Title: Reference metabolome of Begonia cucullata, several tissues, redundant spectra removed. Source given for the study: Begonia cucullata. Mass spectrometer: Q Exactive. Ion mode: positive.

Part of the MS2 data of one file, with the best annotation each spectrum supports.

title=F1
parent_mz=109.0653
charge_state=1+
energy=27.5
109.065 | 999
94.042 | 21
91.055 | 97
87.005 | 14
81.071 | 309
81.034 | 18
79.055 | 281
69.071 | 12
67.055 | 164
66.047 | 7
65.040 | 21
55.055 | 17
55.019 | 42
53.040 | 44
Ion C7H9O+, likely [M+H]+ of C7H8O; structure open. Confidence 0.97.
Annotated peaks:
  109.065 C7H9O+ precursor
  91.055 C7H7+
  81.071 C6H9+
  81.034 C5H5O+
  79.055 C6H7+
  67.055 C5H7+
  65.040 C5H5+
  55.055 C4H7+
  55.019 C3H3O+
  53.040 C4H5+

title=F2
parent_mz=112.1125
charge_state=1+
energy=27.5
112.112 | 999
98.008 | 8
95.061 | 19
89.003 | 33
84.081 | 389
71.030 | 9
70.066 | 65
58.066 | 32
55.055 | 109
Ion formula C7H14N+; adduct and structure open. Confidence 1.00.
Structure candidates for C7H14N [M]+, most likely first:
  4-azoniaspiro[3.4]octane, C1CC[N+]2(C1)CCC2: 15%
  other: 85%
Annotated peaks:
  112.112 C7H14N+ precursor
  84.081 C5H10N+
  70.066 C4H8N+
  58.066 C3H8N+
  55.055 C4H7+

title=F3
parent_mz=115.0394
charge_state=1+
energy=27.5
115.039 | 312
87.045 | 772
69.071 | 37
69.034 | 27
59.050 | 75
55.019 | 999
Ion formula C5H7O3+; adduct and structure open. Confidence 1.00.
Structure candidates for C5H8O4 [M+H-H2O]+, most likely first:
  Glutaric acid, O=C(O)CCCC(=O)O: 18%
  4-Methoxy-4-oxobutanoic acid, COC(=O)CCC(=O)O: 5%
  other: 77%
Annotated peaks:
  115.039 C5H7O3+ precursor
  87.045 C4H7O2+
  59.050 C3H7O+
  55.019 C3H3O+

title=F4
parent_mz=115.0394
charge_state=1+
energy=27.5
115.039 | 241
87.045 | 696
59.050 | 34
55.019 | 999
Ion formula C5H7O3+; adduct and structure open. Confidence 1.00.
Structure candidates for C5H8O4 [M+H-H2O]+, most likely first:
  Glutaric acid, O=C(O)CCCC(=O)O: 18%
  4-Methoxy-4-oxobutanoic acid, COC(=O)CCC(=O)O: 5%
  other: 77%
Annotated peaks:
  115.039 C5H7O3+ precursor
  87.045 C4H7O2+
  55.019 C3H3O+

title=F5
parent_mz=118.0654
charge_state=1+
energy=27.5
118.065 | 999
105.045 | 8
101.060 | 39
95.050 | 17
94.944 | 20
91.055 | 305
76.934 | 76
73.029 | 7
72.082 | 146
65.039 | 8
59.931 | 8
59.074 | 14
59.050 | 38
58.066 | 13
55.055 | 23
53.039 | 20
Ion formula C8H8N+; adduct and structure open. Confidence 1.00.
Annotated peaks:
  118.065 C8H8N+ precursor
  91.055 C7H7+
  53.039 C4H5+

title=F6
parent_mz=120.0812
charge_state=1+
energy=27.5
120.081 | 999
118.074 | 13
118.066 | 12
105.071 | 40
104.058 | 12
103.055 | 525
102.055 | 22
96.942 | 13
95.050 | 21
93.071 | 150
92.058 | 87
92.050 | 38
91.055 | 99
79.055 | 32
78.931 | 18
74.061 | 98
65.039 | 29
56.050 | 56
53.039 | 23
Ion formula C8H10N+; adduct and structure open. Confidence 1.00.
Annotated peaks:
  120.081 C8H10N+ precursor
  103.055 C8H7+
  93.071 C7H9+
  92.050 C6H6N+
  91.055 C7H7+
  79.055 C6H7+
  65.039 C5H5+
  56.050 C3H6N+
  53.039 C4H5+

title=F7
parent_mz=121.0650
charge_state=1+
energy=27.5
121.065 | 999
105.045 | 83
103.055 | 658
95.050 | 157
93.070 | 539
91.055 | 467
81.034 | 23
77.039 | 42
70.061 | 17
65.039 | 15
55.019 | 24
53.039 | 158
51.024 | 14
Ion formula C8H9O+; adduct and structure open. Confidence 1.00.
Annotated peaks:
  121.065 C8H9O+ precursor
  103.055 C8H7+
  95.050 C6H7O+
  93.070 C7H9+
  91.055 C7H7+
  77.039 C6H5+
  53.039 C4H5+

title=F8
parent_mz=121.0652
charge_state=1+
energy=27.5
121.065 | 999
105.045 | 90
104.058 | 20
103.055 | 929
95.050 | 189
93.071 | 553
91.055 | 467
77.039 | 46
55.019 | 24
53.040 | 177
Ion formula C8H9O+; adduct and structure open. Confidence 1.00.
Annotated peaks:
  121.065 C8H9O+ precursor
  103.055 C8H7+
  95.050 C6H7O+
  93.071 C7H9+
  91.055 C7H7+
  77.039 C6H5+
  53.040 C4H5+

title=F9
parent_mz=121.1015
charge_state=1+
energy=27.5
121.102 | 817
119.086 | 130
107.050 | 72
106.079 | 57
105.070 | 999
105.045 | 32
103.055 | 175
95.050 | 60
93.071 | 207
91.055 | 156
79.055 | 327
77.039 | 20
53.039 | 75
Ion formula C9H13+; adduct and structure open. Confidence 1.00.
Annotated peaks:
  121.102 C9H13+ precursor
  105.070 C8H9+
  93.071 C7H9+
  91.055 C7H7+
  79.055 C6H7+
  53.039 C4H5+

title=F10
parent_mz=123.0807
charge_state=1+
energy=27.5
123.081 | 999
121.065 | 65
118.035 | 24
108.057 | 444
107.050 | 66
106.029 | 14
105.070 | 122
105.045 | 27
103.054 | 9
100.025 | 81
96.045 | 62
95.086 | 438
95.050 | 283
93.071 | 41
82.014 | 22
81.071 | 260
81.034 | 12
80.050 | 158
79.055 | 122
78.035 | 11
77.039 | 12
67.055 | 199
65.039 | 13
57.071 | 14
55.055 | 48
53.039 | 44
Ion C8H11O+, likely [M+H]+ of C8H10O; structure open. Confidence 0.72.
Annotated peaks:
  123.081 C8H11O+ precursor
  108.057 C7H8O+•
  107.050 C7H7O+
  105.070 C8H9+
  95.086 C7H11+
  95.050 C6H7O+
  93.071 C7H9+
  81.071 C6H9+
  79.055 C6H7+
  67.055 C5H7+
  55.055 C4H7+
  53.039 C4H5+

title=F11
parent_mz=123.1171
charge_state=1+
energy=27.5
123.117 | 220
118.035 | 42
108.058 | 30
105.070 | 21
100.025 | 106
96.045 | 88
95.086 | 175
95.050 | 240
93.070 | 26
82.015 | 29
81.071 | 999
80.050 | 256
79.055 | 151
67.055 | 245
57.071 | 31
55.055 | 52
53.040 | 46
Ion formula C9H15+; adduct and structure open. Confidence 1.00.
Annotated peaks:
  123.117 C9H15+ precursor
  95.086 C7H11+
  81.071 C6H9+
  79.055 C6H7+
  67.055 C5H7+
  55.055 C4H7+
  53.040 C4H5+

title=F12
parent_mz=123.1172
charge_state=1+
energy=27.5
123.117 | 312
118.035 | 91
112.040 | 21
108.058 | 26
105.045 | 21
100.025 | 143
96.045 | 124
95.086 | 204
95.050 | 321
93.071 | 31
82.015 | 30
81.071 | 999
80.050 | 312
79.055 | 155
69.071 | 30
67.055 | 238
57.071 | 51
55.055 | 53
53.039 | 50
Ion formula C9H15+; adduct and structure open. Confidence 1.00.
Annotated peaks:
  123.117 C9H15+ precursor
  95.086 C7H11+
  81.071 C6H9+
  79.055 C6H7+
  67.055 C5H7+
  57.071 C4H9+
  55.055 C4H7+
  53.039 C4H5+

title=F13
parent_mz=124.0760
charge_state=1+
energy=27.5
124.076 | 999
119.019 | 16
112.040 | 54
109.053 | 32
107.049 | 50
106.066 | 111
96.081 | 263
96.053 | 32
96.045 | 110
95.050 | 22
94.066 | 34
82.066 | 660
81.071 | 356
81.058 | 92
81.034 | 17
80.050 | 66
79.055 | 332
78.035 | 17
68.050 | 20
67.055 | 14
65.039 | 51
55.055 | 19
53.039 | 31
Ion formula C7H10NO+; adduct and structure open. Confidence 0.99.
Annotated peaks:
  124.076 C7H10NO+ precursor
  107.049 C7H7O+
  106.066 C7H8N+
  96.081 C6H10N+
  96.045 C5H6NO+
  94.066 C6H8N+
  82.066 C5H8N+
  81.071 C6H9+
  80.050 C5H6N+
  79.055 C6H7+
  65.039 C5H5+
  53.039 C4H5+

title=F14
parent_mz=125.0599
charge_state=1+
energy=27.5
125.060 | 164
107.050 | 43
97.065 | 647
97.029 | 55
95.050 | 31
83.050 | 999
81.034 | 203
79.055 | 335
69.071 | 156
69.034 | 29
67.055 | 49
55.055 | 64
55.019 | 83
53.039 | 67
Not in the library, but it fragments like Benzyl alcohol (OCc1ccccc1) offset by +15.9949 = +O. 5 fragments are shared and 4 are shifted. So [M+H]+ of C7H8O2. Most simply an extra oxygen (hydroxylated or oxidized form), position undetermined. The scaffold is a hypothesis.
Annotated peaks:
  125.060 C7H9O2+ precursor
  107.050 C7H7O+
  97.065 C6H9O+
  95.050 C6H7O+
  83.050 C5H7O+
  81.034 C5H5O+
  79.055 C6H7+
  69.071 C5H9+
  69.034 C4H5O+
  67.055 C5H7+
  55.055 C4H7+
  53.039 C4H5+

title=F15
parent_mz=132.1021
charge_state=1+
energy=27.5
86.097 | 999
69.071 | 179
Ion C6H14NO2+, likely [M+H]+ of C6H13NO2; structure open. Confidence 0.98.
Structure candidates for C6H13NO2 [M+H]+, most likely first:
  Isoleucine, CCC(C)C(N)C(=O)O: 30%
  Leucine, CC(C)CC(N)C(=O)O: 8%
  2-hydroxy-3-methylpentanamide, CCC(C)C(O)C(N)=O: 7%
  other: 55%
Annotated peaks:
  86.097 C5H12N+
  69.071 C5H9+

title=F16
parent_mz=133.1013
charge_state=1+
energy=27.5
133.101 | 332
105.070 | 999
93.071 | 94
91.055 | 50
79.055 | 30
Ion formula C10H13+; adduct and structure open. Confidence 1.00.
Annotated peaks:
  133.101 C10H13+ precursor
  105.070 C8H9+
  93.071 C7H9+
  91.055 C7H7+

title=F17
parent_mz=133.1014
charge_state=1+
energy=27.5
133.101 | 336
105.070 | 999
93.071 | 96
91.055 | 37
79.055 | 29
Ion formula C10H13+; adduct and structure open. Confidence 1.00.
Annotated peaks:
  133.101 C10H13+ precursor
  105.070 C8H9+
  93.071 C7H9+

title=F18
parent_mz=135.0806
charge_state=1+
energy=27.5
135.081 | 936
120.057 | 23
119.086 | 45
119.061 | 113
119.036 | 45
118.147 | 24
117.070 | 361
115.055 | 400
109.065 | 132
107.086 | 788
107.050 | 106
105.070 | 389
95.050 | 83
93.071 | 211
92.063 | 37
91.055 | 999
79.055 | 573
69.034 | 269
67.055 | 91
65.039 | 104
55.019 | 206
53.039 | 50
Ion formula C9H11O+; adduct and structure open. Confidence 1.00.
Annotated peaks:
  135.081 C9H11O+ precursor
  117.070 C9H9+
  109.065 C7H9O+
  107.086 C8H11+
  107.050 C7H7O+
  105.070 C8H9+
  95.050 C6H7O+
  93.071 C7H9+
  91.055 C7H7+
  79.055 C6H7+
  69.034 C4H5O+
  67.055 C5H7+
  65.039 C5H5+
  55.019 C3H3O+
  53.039 C4H5+
